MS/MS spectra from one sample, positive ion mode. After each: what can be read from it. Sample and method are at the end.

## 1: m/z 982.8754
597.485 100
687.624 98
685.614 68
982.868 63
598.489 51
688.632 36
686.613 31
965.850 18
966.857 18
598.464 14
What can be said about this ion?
The ion is best explained as C63H116NO6+. Eluted at 10.2 min. Energy setting: 20.
Peak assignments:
  m/z 597.485 C39H65O4+
  m/z 598.489 C38H64NO4+
  m/z 685.614 C45H81O4+
  m/z 686.613 C44H80NO4+
  m/z 965.850 C63H113O6+ (loss of NH3)
  m/z 966.857 C62H112NO6+ (loss of CH4)

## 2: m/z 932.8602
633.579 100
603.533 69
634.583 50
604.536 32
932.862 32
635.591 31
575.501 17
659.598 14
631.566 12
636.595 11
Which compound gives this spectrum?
Composition C59H114NO6+; not identified further. Likely class: Glycerolipids. Eluted at 10.2 min. Energy setting: 20.
Peak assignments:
  m/z 575.501 C37H67O4+
  m/z 603.533 C39H71O4+
  m/z 631.566 C41H75O4+
  m/z 633.579 C41H77O4+
  m/z 659.598 C43H79O4+
  m/z 932.862 C59H114NO6+ (precursor)

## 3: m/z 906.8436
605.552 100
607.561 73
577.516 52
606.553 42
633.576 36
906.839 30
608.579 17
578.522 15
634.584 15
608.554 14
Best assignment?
[M+NH4]+ of TG 54:1, C57H108O6 (rule-based lipid annotation). Sum composition; the individual chains are not resolved. Eluted at 10.2 min. Energy setting: 20.
Peak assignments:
  m/z 577.516 C37H69O4+
  m/z 605.552 C39H73O4+

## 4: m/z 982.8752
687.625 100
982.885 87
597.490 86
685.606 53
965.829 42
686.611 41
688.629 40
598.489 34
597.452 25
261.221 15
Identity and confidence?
Composition C63H116NO6+; not identified further. Likely class: Glycerolipids. Eluted at 10.2 min. Energy setting: 20.
Peak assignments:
  m/z 261.221 C18H29O+
  m/z 597.490 C39H65O4+
  m/z 598.489 C38H64NO4+
  m/z 686.611 C44H80NO4+
  m/z 687.625 C45H83O4+
  m/z 982.885 C63H116NO6+ (precursor)

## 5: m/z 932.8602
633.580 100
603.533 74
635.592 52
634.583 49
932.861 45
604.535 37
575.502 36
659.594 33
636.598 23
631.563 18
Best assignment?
Composition C59H114NO6+; not identified further. Likely class: Glycerolipids. Eluted at 10.2 min. Energy setting: 20.
Peak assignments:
  m/z 575.502 C37H67O4+
  m/z 603.533 C39H71O4+
  m/z 604.535 C38H70NO4+
  m/z 631.563 C41H75O4+
  m/z 633.580 C41H77O4+
  m/z 659.594 C43H79O4+
  m/z 932.861 C59H114NO6+ (precursor)

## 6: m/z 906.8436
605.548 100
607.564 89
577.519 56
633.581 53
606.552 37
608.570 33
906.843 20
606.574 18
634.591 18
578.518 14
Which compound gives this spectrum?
Lipid: TG 54:1 (C57H108O6, [M+NH4]+). Sum composition; the individual chains are not resolved. Eluted at 10.2 min. Energy setting: 20.
Peak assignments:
  m/z 577.519 C37H69O4+
  m/z 578.518 C36H68NO4+
  m/z 605.548 C39H73O4+
  m/z 607.564 C39H75O4+
  m/z 633.581 C41H77O4+
  m/z 906.843 C57H112NO6+ (precursor)

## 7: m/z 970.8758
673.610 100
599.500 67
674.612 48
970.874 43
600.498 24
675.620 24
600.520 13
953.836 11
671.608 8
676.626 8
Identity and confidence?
Composition C62H116NO6+; not identified further. Likely class: Glycerolipids. Eluted at 10.2 min. Energy setting: 20.
Peak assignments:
  m/z 599.500 C39H67O4+
  m/z 600.498 C38H66NO4+
  m/z 600.520 C35H70NO6+
  m/z 673.610 C44H81O4+
  m/z 970.874 C62H116NO6+ (precursor)

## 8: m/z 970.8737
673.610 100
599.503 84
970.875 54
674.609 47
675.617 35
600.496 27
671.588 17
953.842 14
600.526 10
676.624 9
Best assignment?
Composition C62H116NO6+; not identified further. Likely class: Glycerolipids. Eluted at 10.3 min. Energy setting: 20.
Peak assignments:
  m/z 599.503 C39H67O4+
  m/z 600.496 C38H66NO4+
  m/z 673.610 C44H81O4+
  m/z 674.609 C43H80NO4+
  m/z 676.624 C43H82NO4+
  m/z 970.875 C62H116NO6+ (precursor)

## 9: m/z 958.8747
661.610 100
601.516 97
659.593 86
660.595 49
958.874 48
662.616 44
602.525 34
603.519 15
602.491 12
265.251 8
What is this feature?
Composition C61H116NO6+; not identified further. Likely class: Glycerolipids. Eluted at 10.3 min. Energy setting: 20.
Peak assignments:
  m/z 265.251 C18H33O+
  m/z 601.516 C39H69O4+
  m/z 660.595 C42H78NO4+
  m/z 661.610 C43H81O4+
  m/z 958.874 C61H116NO6+ (precursor)

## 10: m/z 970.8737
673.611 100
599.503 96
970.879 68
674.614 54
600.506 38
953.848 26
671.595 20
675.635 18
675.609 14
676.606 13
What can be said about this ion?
Composition C62H116NO6+; not identified further. Likely class: Glycerolipids. Eluted at 10.3 min. Energy setting: 20.
Peak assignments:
  m/z 599.503 C39H67O4+
  m/z 671.595 C44H79O4+
  m/z 673.611 C44H81O4+
  m/z 674.614 C43H80NO4+
  m/z 675.635 C44H83O4+
  m/z 953.848 C62H113O6+ (loss of NH3)
  m/z 970.879 C62H116NO6+ (precursor)

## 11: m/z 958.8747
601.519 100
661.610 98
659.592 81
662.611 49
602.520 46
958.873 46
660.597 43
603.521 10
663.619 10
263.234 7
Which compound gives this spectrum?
Composition C61H116NO6+; not identified further. Likely class: Glycerolipids. Eluted at 10.3 min. Energy setting: 20.
Peak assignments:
  m/z 601.519 C39H69O4+
  m/z 660.597 C42H78NO4+
  m/z 661.610 C43H81O4+
  m/z 958.873 C61H116NO6+ (precursor)

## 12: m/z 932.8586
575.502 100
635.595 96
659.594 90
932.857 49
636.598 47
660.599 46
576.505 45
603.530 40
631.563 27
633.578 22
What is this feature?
Composition C59H114NO6+; not identified further. Likely class: Glycerolipids. Eluted at 10.3 min. Energy setting: 20.
Peak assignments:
  m/z 575.502 C37H67O4+
  m/z 631.563 C41H75O4+
  m/z 633.578 C41H77O4+
  m/z 635.595 C41H79O4+
  m/z 659.594 C43H79O4+
  m/z 660.599 C42H78NO4+
  m/z 932.857 C59H114NO6+ (precursor)

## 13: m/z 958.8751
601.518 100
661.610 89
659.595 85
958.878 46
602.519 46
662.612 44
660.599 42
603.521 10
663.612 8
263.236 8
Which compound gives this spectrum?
Composition C61H116NO6+; not identified further. Likely class: Glycerolipids. Eluted at 10.3 min. Energy setting: 20.
Peak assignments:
  m/z 263.236 C18H31O+
  m/z 601.518 C39H69O4+
  m/z 659.595 C43H79O4+
  m/z 661.610 C43H81O4+
  m/z 958.878 C61H116NO6+ (precursor)

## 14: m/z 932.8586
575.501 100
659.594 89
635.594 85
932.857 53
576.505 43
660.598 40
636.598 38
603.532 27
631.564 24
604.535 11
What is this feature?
The ion is best explained as C59H114NO6+. Eluted at 10.3 min. Energy setting: 20.
Peak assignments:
  m/z 575.501 C37H67O4+
  m/z 603.532 C39H71O4+
  m/z 631.564 C41H75O4+
  m/z 635.594 C41H79O4+
  m/z 659.594 C43H79O4+
  m/z 932.857 C59H114NO6+ (precursor)

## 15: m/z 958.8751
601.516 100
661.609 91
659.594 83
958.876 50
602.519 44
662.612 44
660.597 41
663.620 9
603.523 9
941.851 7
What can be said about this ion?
Composition C61H116NO6+; not identified further. Likely class: Glycerolipids. Eluted at 10.3 min. Energy setting: 20.
Peak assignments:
  m/z 601.516 C39H69O4+
  m/z 659.594 C43H79O4+
  m/z 941.851 C61H113O6+ (loss of NH3)
  m/z 958.876 C61H116NO6+ (precursor)

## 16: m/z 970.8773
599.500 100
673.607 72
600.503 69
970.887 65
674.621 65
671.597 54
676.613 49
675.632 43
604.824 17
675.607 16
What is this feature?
Composition C62H116NO6+; not identified further. Likely class: Glycerolipids. Eluted at 10.3 min. Energy setting: 20.
Peak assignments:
  m/z 599.500 C39H67O4+
  m/z 600.503 C38H66NO4+
  m/z 671.597 C44H79O4+
  m/z 675.632 C44H83O4+
  m/z 970.887 C62H116NO6+ (precursor)

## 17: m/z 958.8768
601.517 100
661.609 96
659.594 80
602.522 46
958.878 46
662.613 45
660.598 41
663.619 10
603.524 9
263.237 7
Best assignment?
Composition C61H116NO6+; not identified further. Likely class: Glycerolipids. Eluted at 10.3 min. Energy setting: 20.
Peak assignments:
  m/z 263.237 C18H31O+
  m/z 601.517 C39H69O4+
  m/z 659.594 C43H79O4+
  m/z 660.598 C42H78NO4+
  m/z 661.609 C43H81O4+
  m/z 958.878 C61H116NO6+ (precursor)

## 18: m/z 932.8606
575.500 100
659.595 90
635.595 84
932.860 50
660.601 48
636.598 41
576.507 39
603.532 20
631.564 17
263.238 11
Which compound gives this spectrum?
Composition C59H114NO6+; not identified further. Likely class: Glycerolipids. Eluted at 10.3 min. Energy setting: 20.
Peak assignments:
  m/z 263.238 C18H31O+
  m/z 575.500 C37H67O4+
  m/z 603.532 C39H71O4+
  m/z 631.564 C41H75O4+
  m/z 635.595 C41H79O4+
  m/z 659.595 C43H79O4+
  m/z 932.860 C59H114NO6+ (precursor)

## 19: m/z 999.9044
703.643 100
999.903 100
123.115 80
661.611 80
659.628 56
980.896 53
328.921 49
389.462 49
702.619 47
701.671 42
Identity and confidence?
Composition C63H119N2O6+; not identified further. This ion alone may not settle the call. Eluted at 10.3 min. Energy setting: 20.
Peak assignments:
  m/z 659.628 C39H83N2O5+
  m/z 701.671 C43H89O6+
  m/z 999.903 C63H119N2O6+ (precursor)

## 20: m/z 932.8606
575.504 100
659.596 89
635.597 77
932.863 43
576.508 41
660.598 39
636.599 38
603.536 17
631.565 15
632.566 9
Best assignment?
Composition C59H114NO6+; not identified further. Likely class: Glycerolipids. Eluted at 10.3 min. Energy setting: 20.
Peak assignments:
  m/z 575.504 C37H67O4+
  m/z 603.536 C39H71O4+
  m/z 631.565 C41H75O4+
  m/z 632.566 C40H74NO4+
  m/z 635.597 C41H79O4+
  m/z 659.596 C43H79O4+
  m/z 932.863 C59H114NO6+ (precursor)

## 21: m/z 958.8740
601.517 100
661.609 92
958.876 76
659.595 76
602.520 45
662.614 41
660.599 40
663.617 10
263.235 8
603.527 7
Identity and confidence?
Composition C61H116NO6+; not identified further. Likely class: Glycerolipids. Eluted at 10.4 min. Energy setting: 20.
Peak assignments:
  m/z 601.517 C39H69O4+
  m/z 659.595 C43H79O4+
  m/z 660.599 C42H78NO4+
  m/z 661.609 C43H81O4+
  m/z 958.876 C61H116NO6+ (precursor)

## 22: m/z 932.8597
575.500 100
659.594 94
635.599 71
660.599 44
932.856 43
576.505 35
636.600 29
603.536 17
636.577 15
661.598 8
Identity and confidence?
Composition C59H114NO6+; not identified further. Likely class: Glycerolipids. Eluted at 10.4 min. Energy setting: 20.
Peak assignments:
  m/z 575.500 C37H67O4+
  m/z 603.536 C39H71O4+
  m/z 635.599 C41H79O4+
  m/z 659.594 C43H79O4+
  m/z 932.856 C59H114NO6+ (precursor)

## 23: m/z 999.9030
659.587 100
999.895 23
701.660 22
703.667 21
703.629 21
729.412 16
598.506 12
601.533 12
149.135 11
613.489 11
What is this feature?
Composition C63H119N2O6+; not identified further. This ion alone may not settle the call. Eluted at 10.4 min. Energy setting: 20.
Peak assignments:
  m/z 598.506 C35H68NO6+
  m/z 601.533 C38H69N2O3+
  m/z 701.660 C45H85N2O3+
  m/z 703.629 C45H83O5+
  m/z 703.667 C45H87N2O3+

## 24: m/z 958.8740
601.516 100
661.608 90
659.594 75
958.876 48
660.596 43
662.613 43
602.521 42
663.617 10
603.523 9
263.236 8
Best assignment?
Composition C61H116NO6+; not identified further. Likely class: Glycerolipids. Eluted at 10.4 min. Energy setting: 20.
Peak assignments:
  m/z 263.236 C18H31O+
  m/z 601.516 C39H69O4+
  m/z 659.594 C43H79O4+
  m/z 660.596 C42H78NO4+
  m/z 958.876 C61H116NO6+ (precursor)

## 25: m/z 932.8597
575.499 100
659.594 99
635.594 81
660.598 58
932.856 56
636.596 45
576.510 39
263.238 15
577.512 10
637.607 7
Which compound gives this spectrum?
Level 4: C59H114NO6+. Eluted at 10.4 min. Energy setting: 20.
Peak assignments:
  m/z 263.238 C18H31O+
  m/z 635.594 C41H79O4+
  m/z 636.596 C40H78NO4+
  m/z 659.594 C43H79O4+
  m/z 660.598 C42H78NO4+
  m/z 932.856 C59H114NO6+ (precursor)

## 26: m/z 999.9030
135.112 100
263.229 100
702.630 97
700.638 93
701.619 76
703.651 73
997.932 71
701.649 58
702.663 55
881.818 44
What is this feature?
Composition C63H119N2O6+; not identified further. This ion alone may not settle the call. Eluted at 10.4 min. Energy setting: 20.
Peak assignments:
  m/z 135.112 C5H15N2O2+
  m/z 701.619 C44H81N2O4+
  m/z 701.649 C46H85O4+
  m/z 702.663 C42H88NO6+

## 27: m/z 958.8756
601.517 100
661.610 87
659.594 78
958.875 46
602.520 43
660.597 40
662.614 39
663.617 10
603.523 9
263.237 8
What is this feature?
Composition C61H116NO6+; not identified further. Likely class: Glycerolipids. Eluted at 10.4 min. Energy setting: 20.
Peak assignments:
  m/z 263.237 C18H31O+
  m/z 601.517 C39H69O4+
  m/z 659.594 C43H79O4+
  m/z 660.597 C42H78NO4+
  m/z 661.610 C43H81O4+
  m/z 958.875 C61H116NO6+ (precursor)

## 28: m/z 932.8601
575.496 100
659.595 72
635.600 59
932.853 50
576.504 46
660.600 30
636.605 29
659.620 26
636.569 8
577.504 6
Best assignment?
Composition C59H114NO6+; not identified further. Likely class: Glycerolipids. Eluted at 10.4 min. Energy setting: 20.
Peak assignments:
  m/z 576.504 C36H66NO4+
  m/z 635.600 C41H79O4+
  m/z 659.595 C43H79O4+
  m/z 659.620 C40H83O6+

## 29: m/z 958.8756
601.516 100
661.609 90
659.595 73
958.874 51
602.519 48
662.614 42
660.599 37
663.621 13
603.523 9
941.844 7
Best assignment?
Composition C61H116NO6+; not identified further. Likely class: Glycerolipids. Eluted at 10.4 min. Energy setting: 20.
Peak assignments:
  m/z 601.516 C39H69O4+
  m/z 659.595 C43H79O4+
  m/z 660.599 C42H78NO4+
  m/z 661.609 C43H81O4+
  m/z 958.874 C61H116NO6+ (precursor)

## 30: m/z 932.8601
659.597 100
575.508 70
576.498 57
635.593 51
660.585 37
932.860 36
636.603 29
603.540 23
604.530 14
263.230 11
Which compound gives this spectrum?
Composition C59H114NO6+; not identified further. Likely class: Glycerolipids. Eluted at 10.4 min. Energy setting: 20.
Peak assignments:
  m/z 575.508 C37H67O4+
  m/z 576.498 C36H66NO4+
  m/z 603.540 C39H71O4+
  m/z 604.530 C38H70NO4+
  m/z 659.597 C43H79O4+
  m/z 932.860 C59H114NO6+ (precursor)

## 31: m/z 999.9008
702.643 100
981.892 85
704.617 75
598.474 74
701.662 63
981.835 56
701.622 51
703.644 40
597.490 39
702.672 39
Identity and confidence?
Composition C63H119N2O6+; not identified further. This ion alone may not settle the call. Eluted at 10.4 min. Energy setting: 20.
Peak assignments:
  m/z 701.622 C44H81N2O4+
  m/z 702.643 C45H84NO4+
  m/z 702.672 C46H88NO3+
  m/z 704.617 C44H82NO5+
  m/z 981.892 C63H117N2O5+ (loss of H2O)

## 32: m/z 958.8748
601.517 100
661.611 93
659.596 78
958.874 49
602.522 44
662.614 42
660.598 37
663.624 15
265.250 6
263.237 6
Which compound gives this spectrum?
Composition C61H116NO6+; not identified further. Likely class: Glycerolipids. Eluted at 10.4 min. Energy setting: 20.
Peak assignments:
  m/z 263.237 C18H31O+
  m/z 601.517 C39H69O4+
  m/z 659.596 C43H79O4+
  m/z 661.611 C43H81O4+
  m/z 958.874 C61H116NO6+ (precursor)

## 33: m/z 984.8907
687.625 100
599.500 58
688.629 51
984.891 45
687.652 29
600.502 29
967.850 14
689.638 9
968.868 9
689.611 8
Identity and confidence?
Composition C63H118NO6+; not identified further. Likely class: Glycerolipids. Eluted at 10.4 min. Energy setting: 20.
Peak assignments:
  m/z 599.500 C39H67O4+
  m/z 600.502 C38H66NO4+
  m/z 687.625 C45H83O4+
  m/z 687.652 C42H87O6+
  m/z 688.629 C44H82NO4+
  m/z 689.611 C44H81O5+
  m/z 968.868 C62H114NO6+ (loss of CH4)
  m/z 984.891 C63H118NO6+ (precursor)

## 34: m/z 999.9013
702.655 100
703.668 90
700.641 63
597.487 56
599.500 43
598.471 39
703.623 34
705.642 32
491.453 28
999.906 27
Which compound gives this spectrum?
Composition C63H119N2O6+; not identified further. This ion alone may not settle the call. Eluted at 10.4 min. Energy setting: 20.
Peak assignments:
  m/z 597.487 C34H65N2O6+
  m/z 599.500 C34H67N2O6+
  m/z 700.641 C42H86NO6+
  m/z 703.623 C45H83O5+
  m/z 703.668 C45H87N2O3+
  m/z 705.642 C45H85O5+
  m/z 999.906 C63H119N2O6+ (precursor)

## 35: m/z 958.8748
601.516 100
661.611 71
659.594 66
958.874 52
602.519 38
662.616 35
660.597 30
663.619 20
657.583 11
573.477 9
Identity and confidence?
Composition C61H116NO6+; not identified further. Likely class: Glycerolipids. Eluted at 10.4 min. Energy setting: 20.
Peak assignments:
  m/z 601.516 C39H69O4+
  m/z 657.583 C43H77O4+
  m/z 659.594 C43H79O4+
  m/z 661.611 C43H81O4+
  m/z 958.874 C61H116NO6+ (precursor)

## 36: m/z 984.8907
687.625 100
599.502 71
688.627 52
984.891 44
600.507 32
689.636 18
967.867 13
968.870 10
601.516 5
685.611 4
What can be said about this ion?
Composition C63H118NO6+; not identified further. Likely class: Glycerolipids. Eluted at 10.4 min. Energy setting: 20.
Peak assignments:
  m/z 599.502 C39H67O4+
  m/z 601.516 C39H69O4+
  m/z 685.611 C45H81O4+
  m/z 687.625 C45H83O4+
  m/z 688.627 C44H82NO4+
  m/z 967.867 C63H115O6+ (loss of NH3)
  m/z 968.870 C62H114NO6+ (loss of CH4)
  m/z 984.891 C63H118NO6+ (precursor)

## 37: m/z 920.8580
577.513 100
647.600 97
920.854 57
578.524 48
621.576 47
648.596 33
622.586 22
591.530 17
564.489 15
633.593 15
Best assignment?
Formula only (level 4): ion C58H114NO6+; adduct uncertain. Eluted at 10.4 min. Energy setting: 20.
Peak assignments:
  m/z 647.600 C42H79O4+
  m/z 648.596 C41H78NO4+

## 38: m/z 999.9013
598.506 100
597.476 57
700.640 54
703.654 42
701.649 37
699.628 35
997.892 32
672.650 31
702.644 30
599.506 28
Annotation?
Composition C63H119N2O6+; not identified further. This ion alone may not settle the call. Eluted at 10.4 min. Energy setting: 20.
Peak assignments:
  m/z 598.506 C35H68NO6+
  m/z 599.506 C39H67O4+
  m/z 672.650 C41H86NO5+
  m/z 701.649 C46H85O4+
  m/z 702.644 C45H84NO4+
  m/z 703.654 C41H87N2O6+

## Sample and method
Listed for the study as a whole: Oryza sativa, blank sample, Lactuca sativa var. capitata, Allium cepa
Acquired on: Waters Xevo G2 Q-Tof
Sample metadata: biomaterial provider: NARO Genebank; bio material: MAFF:JP28856; tissue: seed
Data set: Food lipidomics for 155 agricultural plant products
